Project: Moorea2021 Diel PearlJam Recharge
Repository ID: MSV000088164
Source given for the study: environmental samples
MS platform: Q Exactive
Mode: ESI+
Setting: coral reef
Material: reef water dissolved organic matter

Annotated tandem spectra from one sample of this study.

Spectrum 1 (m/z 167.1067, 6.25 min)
79.0544  20 <C6H7+ (C4H8O2 lost)>; 81.0700  8 <C6H9+ (C4H6O2 lost)>; 84.9598  6; 85.0285  27 <C4H5O2+ (C6H10 lost)>; 85.0649  3; 91.0542  2; 93.0699  7 <C7H9+ (C3H6O2 lost)>; 107.0855  100 <C8H11+ (C2H4O2 lost)>; 109.0648  19 <C7H9O+ (C3H6O lost)>; 117.0698  24 <C9H9+ (CH6O2 lost)>; 135.0804  29 <C9H11O+ (CH4O lost)>; 149.0961  4; 167.1067  47 <C10H15O2+ (precursor)>
Which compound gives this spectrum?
Ion C10H15O2+, likely [M+H]+ of C10H14O2; structure open. Confidence 0.73.
Candidates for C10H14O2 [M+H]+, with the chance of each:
  methyl 3-cyclohexylprop-2-ynoate, COC(=O)C#CC1CCCCC1, p=0.07
  3-methoxy-3a,4,5,6,7,7a-hexahydroinden-1-one, COC1=CC(=O)C2CCCCC12, p=0.06
  something else, p=0.87

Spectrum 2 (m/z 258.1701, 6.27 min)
96.0808  4; 98.0601  5 <C5H8NO+>; 114.0915  16 <C6H12NO+>; 126.0912  4; 146.1176  7 <C7H16NO2+>; 152.1071  47 <C9H14NO+>; 176.1070  21 <C11H14NO+ (C2H10O3 lost)>; 181.0860  4 <C10H13O3+ (C3H11NO lost)>; 181.1223  6 <C11H17O2+ (C2H7NO2 lost)>; 194.1176  100 <C11H16NO2+ (C2H8O2 lost)>; 195.1377  4; 223.1328  8 <C13H19O3+ (H2O + NH3 lost)>; 226.1439  39 <C12H20NO3+ (CH4O lost)>; 241.1440  6 <C13H21O4+ (NH3 lost)>
Best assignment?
Ion formula C13H24NO4+; adduct and structure open. Confidence 0.96.

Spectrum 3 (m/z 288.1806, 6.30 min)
96.0808  30 <C6H10N+>; 111.0442  10 <C6H7O2+>; 114.0914  100 <C6H12NO+>; 115.0754  5 <C6H11O2+>; 117.0547  71 <C5H9O3+>; 121.0649  5 <C8H9O+>; 129.0910  22 <C7H13O2+>; 146.1176  12 <C7H16NO2+>; 178.1227  8 <C11H16NO+>; 206.1177  27 <C12H16NO2+ (C2H10O3 lost)>; 224.1283  45 <C12H18NO3+ (C2H8O2 lost)>; 228.1597  20 <C12H22NO3+ (C2H4O2 lost)>; 256.1546  47 <C13H22NO4+ (CH4O lost)>; 288.1815  16 <C14H26NO5+ (precursor)>
Which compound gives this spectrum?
Ion formula C14H26NO5+; adduct and structure open. Confidence 1.00.

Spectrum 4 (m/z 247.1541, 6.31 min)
95.0857  44 <C7H11+>; 97.1012  5 <C7H13+>; 103.0390  8 <C4H7O3+>; 107.0854  4 <C8H11+>; 113.0598  100 <C6H9O2+>; 124.0869  4; 125.0963  8 <C8H13O+>; 141.0913  10 <C8H13O2+>; 159.1019  18 <C8H15O3+ (C4H8O2 lost)>; 173.1172  4; 202.1226  13; 204.1390  6; 215.1284  14 <C11H19O4+ (CH4O lost)>; 229.1226  3
Best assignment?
Ion C12H23O5+, likely [M+H]+ of C12H22O5; structure open. Confidence 0.90.

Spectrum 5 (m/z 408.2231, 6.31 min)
87.0442  79 <C4H7O2+>; 105.0550  23 <C4H9O3+>; 114.0914  16; 155.0703  100 <C8H11O3+>; 173.0811  65 <C8H13O4+>; 191.0915  59 <C8H15O5+>; 232.1095  14; 259.1175  72 <C12H19O6+>; 277.1286  52 <C12H21O7+>; 327.1594  18; 345.1738  23; 355.1545  20; 373.1650  31; 391.1791  30
Best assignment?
Ion C18H34NO9+, likely [M+NH4]+ of C18H30O9; structure open. Confidence 0.96.

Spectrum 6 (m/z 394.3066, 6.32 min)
82.0652  13 <C5H8N+>; 99.0441  39 <C5H7O2+>; 110.0601  65 <C6H8NO+>; 155.0704  16 <C8H11O3+>; 170.1541  67 <C10H20NO+>; 180.1384  97 <C11H18NO+>; 197.1648  24 <C11H21N2O+>; 198.1487  100 <C11H20NO2+>; 217.1063  20; 307.2015  47 <C17H27N2O3+ (C5H13N lost)>; 331.1538  17; 359.1498  24; 377.1593  32; 394.3062  88 <C22H40N3O3+ (precursor)>
Annotation?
Ion formula C22H40N3O3+; adduct and structure open. Confidence 0.97.

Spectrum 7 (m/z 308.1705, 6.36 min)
87.0442  73 <C4H7O2+>; 99.0440  4; 101.0598  100 <C5H9O2+>; 102.0633  6; 105.0549  5 <C4H9O3+>; 119.0703  85 <C5H11O3+>; 137.0599  44 <C8H9O2+>; 155.0704  39 <C8H11O3+>; 173.0809  25 <C8H13O4+>; 187.0966  14 <C9H15O4+>; 191.0917  8 <C8H15O5+>; 205.1069  31 <C9H17O5+>; 273.1486  5; 290.1447  4
What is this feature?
Ion C13H26NO7+, likely [M+NH4]+ of C13H22O7; structure open. Confidence 0.98.
Candidates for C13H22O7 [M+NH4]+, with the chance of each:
  COC(=O)CC(C)OC(=O)CC(C)OC(=O)CC(C)O, p=0.51
  something else, p=0.49

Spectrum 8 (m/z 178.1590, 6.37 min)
85.1013  16 <C6H13+ (C6H7N lost)>; 94.0652  100 <C6H8N+ (C6H12 lost)>; 178.1591  10 <C12H20N+ (precursor)>
Identity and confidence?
Ion C12H20N+, likely [M+H]+ of C12H19N; structure open. Class: Organonitrogen compounds. Confidence 0.98.

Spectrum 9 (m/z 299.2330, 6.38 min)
85.0649  9 <C5H9O+>; 88.1121  7 <C5H14N+>; 100.0757  8 <C5H10NO+>; 111.0442  7 <C6H7O2+>; 128.0706  39 <C6H10NO2+>; 139.0755  7 <C8H11O2+>; 149.0598  20 <C9H9O2+>; 170.1540  48 <C10H20NO+>; 179.1069  10; 195.1377  6 <C12H19O2+>; 198.1489  100 <C11H20NO2+>; 212.1284  20 <C11H18NO3+ (C5H13N lost)>; 263.1643  6; 299.2334  28 <C16H31N2O3+ (precursor)>
Which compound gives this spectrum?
Ion C16H31N2O3+, likely [M+H]+ of C16H30N2O3; structure open. Confidence 0.93.

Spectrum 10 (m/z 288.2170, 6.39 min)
81.0701  7 <C6H9+>; 96.0808  7 <C6H10N+>; 109.1012  10 <C8H13+>; 114.0914  21 <C6H12NO+>; 117.0547  7 <C5H9O3+>; 121.1013  9 <C9H13+>; 139.1118  36 <C9H15O+>; 155.1067  7 <C9H15O2+>; 156.1385  26 <C9H18NO+>; 157.1225  11 <C9H17O2+>; 173.1174  7 <C9H17O3+>; 174.1490  100 <C9H20NO2+>; 224.1283  9; 256.1544  9
What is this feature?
Ion formula C15H30NO4+; adduct and structure open. Confidence 0.99.

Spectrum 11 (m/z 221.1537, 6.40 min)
105.0700  32 <C8H9+>; 119.0858  23 <C9H11+>; 131.0854  18 <C10H11+ (C4H10O2 lost)>; 133.1013  47 <C10H13+ (C4H8O2 lost)>; 135.1168  19 <C10H15+ (C4H6O2 lost)>; 145.1016  15 <C11H13+ (C3H8O2 lost)>; 157.1014  23 <C12H13+ (C2H8O2 lost)>; 159.1170  61 <C12H15+ (C2H6O2 lost)>; 161.1326  88 <C12H17+ (C2H4O2 lost)>; 175.1119  43 <C12H15O+ (C2H6O lost)>; 179.1432  48 <C12H19O+ (C2H2O lost)>; 185.1327  23 <C14H17+ (2 H2O lost)>; 203.1431  100 <C14H19O+ (H2O lost)>; 221.1537  46 <C14H21O2+ (precursor)>
What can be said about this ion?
Ion formula C14H21O2+; adduct and structure open. Confidence 0.99.

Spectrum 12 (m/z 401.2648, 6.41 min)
100.1121  28 <C6H14N+>; 111.0441  12 <C6H7O2+>; 114.0914  37 <C6H12NO+>; 128.0706  10 <C6H10NO2+>; 146.1176  6 <C7H16NO2+>; 182.1540  25 <C11H20NO+>; 210.1489  100 <C12H20NO2+>; 227.1755  8 <C12H23N2O2+>; 228.1597  13 <C12H22NO3+>; 242.1751  67 <C13H24NO3+>; 259.2017  14 <C13H27N2O3+>; 337.2123  23 <C18H29N2O4+ (C2H8O2 lost)>; 369.2386  37 <C19H33N2O5+ (CH4O lost)>; 401.2647  27 <C20H37N2O6+ (precursor)>
Identity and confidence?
Ion C20H37N2O6+, likely [M+H]+ of C20H36N2O6; structure open. Class: Fatty Acyls. Confidence 1.00.
Candidates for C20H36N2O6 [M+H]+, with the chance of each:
  COC(=O)CCCCC(=O)NCCCCCCNC(=O)CCCCC(=O)OC, p=0.24
  O=C(O)CCCCCC(=O)NCCCCCCNC(=O)CCCCCC(=O)O, p=0.03
  something else, p=0.73

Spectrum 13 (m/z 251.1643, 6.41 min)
85.0649  43 <C5H9O+>; 93.0700  100 <C7H9+>; 99.0441  35 <C5H7O2+>; 105.0701  29 <C8H9+>; 107.0856  27 <C8H11+>; 109.0649  30 <C7H9O+>; 123.0806  58 <C8H11O+>; 125.0962  57 <C8H13O+>; 133.1013  91 <C10H13+>; 151.1118  59 <C10H15O+>; 169.1225  27 <C10H17O2+ (C5H6O lost)>; 175.1120  48 <C12H15O+ (C3H8O2 lost)>; 233.1539  38 <C15H21O2+ (H2O lost)>; 251.1640  52 <C15H23O3+ (precursor)>
Best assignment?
Ion formula C15H23O3+; adduct and structure open. Confidence 1.00.

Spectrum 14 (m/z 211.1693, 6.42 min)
93.0700  7 <C7H9+>; 95.0492  100 <C6H7O+>; 95.0856  6 <C7H11+>; 105.0336  29; 105.0700  15 <C8H9+>; 107.0856  27 <C8H11+>; 109.1013  7 <C8H13+>; 133.1012  16 <C10H13+ (C3H10O2 lost)>; 135.0804  6; 135.1169  8 <C10H15+ (C3H8O2 lost)>; 149.0599  47; 151.1119  7 <C10H15O+ (C3H8O lost)>; 175.1483  13 <C13H19+ (2 H2O lost)>; 193.1589  7 <C13H21O+ (H2O lost)>
Identity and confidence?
Ion C13H23O2+, likely [M+H]+ of C13H22O2; structure open. Confidence 0.91.

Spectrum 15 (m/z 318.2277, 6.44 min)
93.0700  7 <C7H9+>; 99.0442  11 <C5H7O2+>; 109.0649  8 <C7H9O+>; 123.0805  14 <C8H11O+>; 125.0962  15 <C8H13O+>; 133.1013  11 <C10H13+>; 135.0805  9 <C9H11O+>; 151.1119  20 <C10H15O+>; 169.1224  17 <C10H17O2+>; 175.1119  18; 191.1432  7 <C13H19O+>; 215.1433  10 <C15H19O+>; 233.1538  33 <C15H21O2+ (CH11NO3 lost)>; 251.1644  100 <C15H23O3+ (CH9NO2 lost)>
What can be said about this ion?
Ion C16H32NO5+, likely [M+NH4]+ of C16H28O5; structure open. Confidence 0.91.

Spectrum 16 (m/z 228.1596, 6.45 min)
95.0492  100 <C6H7O+>; 100.1122  8; 101.1154  6; 109.1012  8 <C8H13+>; 113.0597  56 <C6H9O2+>; 133.1012  8 <C10H13+ (C2H9NO3 lost)>; 147.1169  18 <C11H15+ (CH7NO3 lost)>; 151.1119  27 <C10H15O+ (C2H7NO2 lost)>; 165.1273  7 <C11H17O+ (CH5NO2 lost)>; 168.1385  13 <C10H18NO+ (C2H4O2 lost)>; 175.1120  6 <C12H15O+ (2 H2O + NH3 lost)>; 193.1225  18 <C12H17O2+ (H2O + NH3 lost)>; 196.1332  19 <C11H18NO2+ (CH4O lost)>; 211.1329  16 <C12H19O3+ (NH3 lost)>
Which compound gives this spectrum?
Ion formula C12H22NO3+; adduct and structure open. Confidence 1.00.

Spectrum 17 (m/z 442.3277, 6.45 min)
100.1121  21 <C6H14N+>; 128.0706  13 <C6H10NO2+>; 170.1541  61 <C10H20NO+>; 182.1540  24 <C11H20NO+>; 198.1489  96 <C11H20NO2+>; 209.1650  13 <C12H21N2O+>; 210.1489  100 <C12H20NO2+>; 228.1596  23 <C12H22NO3+>; 245.1861  21 <C12H25N2O3+>; 297.2540  14 <C17H33N2O2+>; 337.2124  26; 355.2228  12 <C18H31N2O5+ (C5H13N lost)>; 424.3172  46 <C23H42N3O4+ (H2O lost)>; 442.3279  60 <C23H44N3O5+ (precursor)>
What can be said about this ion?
Ion formula C23H44N3O5+; adduct and structure open. Confidence 0.98.

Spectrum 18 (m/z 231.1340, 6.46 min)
82.0415  13; 83.0493  12 <C5H7O+>; 110.0363  23 <C6H6O2+•>; 111.0441  27 <C6H7O2+>; 121.1012  94 <C9H13+>; 123.1168  27 <C9H15+>; 128.0468  100; 129.0546  10 <C6H9O3+>; 149.0962  46; 165.0912  15; 166.0989  18; 167.1067  89; 183.1016  13; 214.1074  44 <C10H16NO4+ (NH3 lost)>
Which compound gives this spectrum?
Ion C10H19N2O4+, likely [M+NH4]+ of C10H15NO4; structure open. Confidence 0.95.

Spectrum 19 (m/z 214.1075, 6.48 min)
81.0702  12 <C6H9+>; 82.0415  32; 83.0493  27 <C5H7O+>; 99.0440  11 <C5H7O2+>; 109.0650  12 <C7H9O+>; 110.0364  33 <C6H6O2+•>; 111.0441  31 <C6H7O2+>; 121.0650  23 <C8H9O+ (C2H7NO3 lost)>; 121.1013  100 <C9H13+ (CH3NO4 lost)>; 123.1170  18 <C9H15+ (CHNO4 lost)>; 128.0469  71; 149.0963  61; 165.0914  9; 167.1068  17
Which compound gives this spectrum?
Ion formula C10H16NO4+; adduct and structure open. Confidence 0.99.

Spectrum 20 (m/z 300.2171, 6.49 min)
85.0285  90 <C4H5O2+>; 85.0650  14 <C5H9O+>; 139.1118  26 <C9H15O+>; 157.1225  16 <C9H17O2+>; 170.1543  20 <C10H20NO+>; 171.1575  27; 198.1490  52 <C11H20NO2+>; 199.1523  100; 215.1752  12; 216.1788  30; 241.1436  41 <C13H21O4+ (C3H9N lost)>; 265.1436  16; 283.1541  12; 300.2152  42 <C16H30NO4+ (precursor)>
What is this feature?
[M+H]+ of CAR 9:1, C16H29NO4 (rule-based lipid annotation).

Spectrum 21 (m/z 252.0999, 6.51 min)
79.0544  9 <C6H7+>; 93.0699  31 <C7H9+>; 94.0734  9; 111.0804  10 <C7H11O+>; 121.0648  24 <C8H9O+>; 134.1044  14; 139.0753  13 <C8H11O2+>; 147.0572  77 <C7H12ClO+>; 152.1154  11; 169.1225  14 <C10H17O2+ (H2ClNO2 lost)>; 170.1258  25; 175.0521  100 <C8H12ClO2+ (C2H7NO2 lost)>; 234.1573  17; 235.0733  41 <C10H16ClO4+ (NH3 lost)>
Annotation?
Ion C10H19ClNO4+, likely [M+NH4]+ of C10H15ClO4; structure open. Confidence 0.97.

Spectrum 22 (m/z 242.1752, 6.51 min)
81.0701  17 <C6H9+>; 95.0857  24 <C7H11+>; 119.0857  17 <C9H11+>; 123.0807  21 <C8H11O+>; 133.1014  19 <C10H13+>; 161.1326  100 <C12H17+ (CH7NO3 lost)>; 171.1171  22 <C13H15+ (H9NO3 lost)>; 179.1432  64 <C12H19O+ (CH5NO2 lost)>; 189.1274  39 <C13H17O+ (2 H2O + NH3 lost)>; 207.1380  59 <C13H19O2+ (H2O + NH3 lost)>; 210.1133  16; 224.1647  18 <C13H22NO2+ (H2O lost)>; 225.1485  39 <C13H21O3+ (NH3 lost)>; 242.1754  27 <C13H24NO3+ (precursor)>
What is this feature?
Ion formula C13H24NO3+; adduct and structure open. Confidence 0.99.

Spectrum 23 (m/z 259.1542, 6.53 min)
79.0545  7 <C6H7+>; 81.0701  7 <C6H9+>; 83.0857  17 <C6H11+>; 93.0701  8 <C7H9+>; 97.1013  76 <C7H13+>; 107.0856  27 <C8H11+>; 125.0962  100 <C8H13O+>; 135.0805  22 <C9H11O+>; 153.0911  19 <C9H13O2+>; 157.1225  7 <C9H17O2+>; 171.1017  21; 189.1123  40; 203.1279  41 <C10H19O4+ (C3H4O lost)>; 259.1541  53 <C13H23O5+ (precursor)>
Annotation?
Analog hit: Diethyl 2-methyl-3-oxosuccinate | CCOC(=O)C(=O)C(C)C(=O)OCC | [M+H]+ | delta +56.0626 | +C4H8. Formula C13H22O5, [M+H]+. The scaffold is a hypothesis.

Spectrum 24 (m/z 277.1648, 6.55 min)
83.0857  17 <C6H11+>; 93.0700  11 <C7H9+>; 97.1013  67 <C7H13+>; 107.0855  32 <C8H11+>; 125.0962  100 <C8H13O+>; 135.0805  27 <C9H11O+>; 153.0910  23; 157.1223  10 <C9H17O2+>; 171.1021  17 <C9H15O3+>; 189.1121  29 <C9H17O4+ (C4H8O2 lost)>; 203.1276  69 <C10H19O4+ (C3H6O2 lost)>; 227.1279  29 <C12H19O4+ (CH6O2 lost)>; 245.1381  13 <C12H21O5+ (CH4O lost)>; 259.1537  52 <C13H23O5+ (H2O lost)>
Which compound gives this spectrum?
Ion C13H25O6+, likely [M+H]+ of C13H24O6; structure open. Confidence 0.97.
Candidates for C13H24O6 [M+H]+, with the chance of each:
  9-O-(2,3-dihydroxypropyl) 1-O-methyl nonanedioate, COC(=O)CCCCCCCC(=O)OCC(O)CO (in silico), p=0.14
  something else, p=0.86

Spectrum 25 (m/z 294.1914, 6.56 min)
83.0856  7 <C6H11+>; 97.1013  33 <C7H13+>; 101.0599  6 <C5H9O2+>; 107.0856  15 <C8H11+>; 125.0962  58 <C8H13O+>; 135.0804  17 <C9H11O+>; 153.0912  18 <C9H13O2+>; 157.1227  8 <C9H17O2+>; 171.1018  9; 189.1124  22 <C9H17O4+>; 203.1277  59 <C10H19O4+ (C3H9NO2 lost)>; 227.1279  26 <C12H19O4+ (CH9NO2 lost)>; 245.1377  9 <C12H21O5+ (CH7NO lost)>; 259.1542  100 <C13H23O5+ (H2O + NH3 lost)>
Identity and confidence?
Ion C13H28NO6+, likely [M+NH4]+ of C13H24O6; structure open. Confidence 0.97.
Candidates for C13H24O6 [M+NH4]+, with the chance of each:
  9-O-(2,3-dihydroxypropyl) 1-O-methyl nonanedioate, COC(=O)CCCCCCCC(=O)OCC(O)CO (in silico), p=0.09
  COC(=O)CCCCCCCC(=O)OC(CO)CO (in silico), p=0.03
  something else, p=0.88

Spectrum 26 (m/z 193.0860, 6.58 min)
105.0699  5 <C8H9+ (C3H4O3 lost)>; 107.0856  3; 109.0648  4 <C7H9O+ (C4H4O2 lost)>; 119.0492  14 <C8H7O+ (C3H6O2 lost)>; 119.0858  3; 120.0526  26; 133.0648  100 <C9H9O+ (C2H4O2 lost)>; 133.1008  4; 135.0805  8 <C9H11O+ (C2H2O2 lost)>; 147.1169  6; 151.1118  3; 161.0598  48 <C10H9O2+ (CH4O lost)>; 175.1119  3
Annotation?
Ion formula C11H13O3+; adduct and structure open. Confidence 1.00.

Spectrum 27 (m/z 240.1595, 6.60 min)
86.0603  25 <C4H8NO+>; 91.0543  15 <C7H7+>; 95.0857  11 <C7H11+>; 98.0599  28 <C5H8NO+>; 100.1120  17 <C6H14N+>; 112.0836  10; 119.0857  34 <C9H11+>; 124.0758  19 <C7H10NO+>; 137.0963  100 <C9H13O+>; 146.0271  17; 147.0302  10; 205.1226  19 <C13H17O2+ (H2O + NH3 lost)>; 222.1487  99 <C13H20NO2+ (H2O lost)>; 223.1332  17 <C13H19O3+ (NH3 lost)>
Identity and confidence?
Ion formula C13H22NO3+; adduct and structure open. Confidence 0.98.

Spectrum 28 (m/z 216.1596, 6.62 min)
81.0701  8 <C6H9+>; 93.0700  8 <C7H9+>; 97.0649  4; 97.1012  5 <C7H13+>; 107.0856  4 <C8H11+>; 111.1169  4 <C8H15+>; 121.1012  39 <C9H13+ (C2H9NO3 lost)>; 131.0856  4; 138.1278  12 <C9H16N+ (C2H6O3 lost)>; 139.1118  33 <C9H15O+ (C2H7NO2 lost)>; 149.0962  11 <C10H13O+ (CH9NO2 lost)>; 156.1384  9 <C9H18NO+ (C2H4O2 lost)>; 166.1227  10 <C10H16NO+ (CH6O2 lost)>; 184.1333  100 <C10H18NO2+ (CH4O lost)>
Identity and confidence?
Ion C11H22NO3+, likely [M+H]+ of C11H21NO3; structure open. Confidence 1.00.

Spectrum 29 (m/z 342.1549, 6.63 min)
89.0598  100 <C4H9O2+>; 125.0599  6 <C7H9O2+>; 133.0860  40 <C6H13O3+>; 149.0238  5 <C8H5O3+>; 177.1123  29 <C8H17O4+>; 193.0495  13 <C10H9O4+>; 243.1388  4; 261.1487  5; 279.1590  4; 289.1435  6; 289.1794  3; 307.1538  12; 325.1280  43 <C16H21O7+ (NH3 lost)>; 325.1646  11
Identity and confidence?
Ion C16H24NO7+, likely [M+NH4]+ of C16H20O7; structure open. Confidence 0.95.
Candidates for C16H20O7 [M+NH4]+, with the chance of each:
  O=C1OCCOCCOCCOCCOC(=O)c2cccc1c2, p=0.25
  O=C1OCCOCCOCCOCCOC(=O)c2ccccc21, p=0.24
  something else, p=0.51

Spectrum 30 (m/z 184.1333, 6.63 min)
79.0545  15 <C6H7+>; 81.0701  26 <C6H9+>; 93.0699  35 <C7H9+ (C3H9NO2 lost)>; 95.0856  15 <C7H11+ (C3H7NO2 lost)>; 97.0650  15 <C6H9O+ (C4H9NO lost)>; 97.1012  27 <C7H13+ (C3H5NO2 lost)>; 107.0855  12 <C8H11+ (C2H7NO2 lost)>; 113.1076  13; 121.1012  100 <C9H13+ (CH5NO2 lost)>; 138.1278  56 <C9H16N+ (CH2O2 lost)>; 139.1119  51 <C9H15O+ (CH3NO lost)>; 149.0963  16 <C10H13O+ (H2O + NH3 lost)>; 156.1385  22 <C9H18NO+ (CO lost)>; 184.1333  85 <C10H18NO2+ (precursor)>
What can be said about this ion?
Level 3: related to the [M+H-H2O]+ ion of Sebacic acid, O=C(O)CCCCCCCCC(=O)O, with +HN -O (-0.9840 Da). That gives C10H18NO2+. The formula is firmer than the structure. May be an in-source fragment of 28.

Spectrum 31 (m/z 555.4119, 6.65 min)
100.1123  17 <C6H14N+>; 114.0914  100 <C6H12NO+>; 170.1542  44 <C10H20NO+>; 182.1540  16 <C11H20NO+>; 198.1488  66 <C11H20NO2+>; 209.1646  24 <C12H21N2O+>; 210.1489  73 <C12H20NO2+>; 297.2528  15; 314.2807  33 <C17H36N3O2+>; 337.2123  13 <C18H29N2O4+>; 358.2700  33 <C18H36N3O4+>; 424.3175  32 <C23H42N3O4+>; 537.4022  16 <C29H53N4O5+ (H2O lost)>; 555.4116  97 <C29H55N4O6+ (precursor)>
Annotation?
Ion C29H55N4O6+, likely [M+H]+ of C29H54N4O6; structure open. Confidence 0.99.

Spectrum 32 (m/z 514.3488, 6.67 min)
96.0808  20 <C6H10N+>; 100.1121  18 <C6H14N+>; 114.0914  40 <C6H12NO+>; 129.0910  25 <C7H13O2+>; 182.1540  23 <C11H20NO+>; 206.1177  21 <C12H16NO2+>; 210.1489  100 <C12H20NO2+>; 224.1283  30 <C12H18NO3+>; 256.1545  30 <C13H22NO4+>; 259.2018  23 <C13H27N2O3+>; 337.2123  21 <C18H29N2O4+>; 369.2386  24 <C19H33N2O5+>; 482.3226  19 <C25H44N3O6+ (CH4O lost)>; 514.3489  72 <C26H48N3O7+ (precursor)>
What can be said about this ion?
Ion C26H48N3O7+, likely [M+H]+ of C26H47N3O7; structure open. Confidence 1.00.
Candidates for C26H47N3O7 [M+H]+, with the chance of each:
  COC(=O)CCCCCNC(=O)CCCCCNC(=O)CCCCCNC(=O)CCCCC(=O)OC, p=0.46
  something else, p=0.54

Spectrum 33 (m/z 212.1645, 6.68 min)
81.0701  22 <C6H9+>; 83.0857  30 <C6H11+>; 93.0699  23 <C7H9+>; 95.0856  11 <C7H11+>; 97.0649  12 <C6H9O+>; 107.0856  20 <C8H11+>; 111.0805  11 <C7H11O+>; 121.1012  13 <C9H13+ (C3H9NO2 lost)>; 149.1326  60 <C11H17+ (CH5NO2 lost)>; 166.1591  87 <C11H20N+ (CH2O2 lost)>; 167.1431  20 <C11H19O+ (CH3NO lost)>; 184.1696  13 <C11H22NO+ (CO lost)>; 194.1539  18 <C12H20NO+ (H2O lost)>; 212.1645  100 <C12H22NO2+ (precursor)>
Annotation?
Ion formula C12H22NO2+; adduct and structure open. Confidence 1.00.
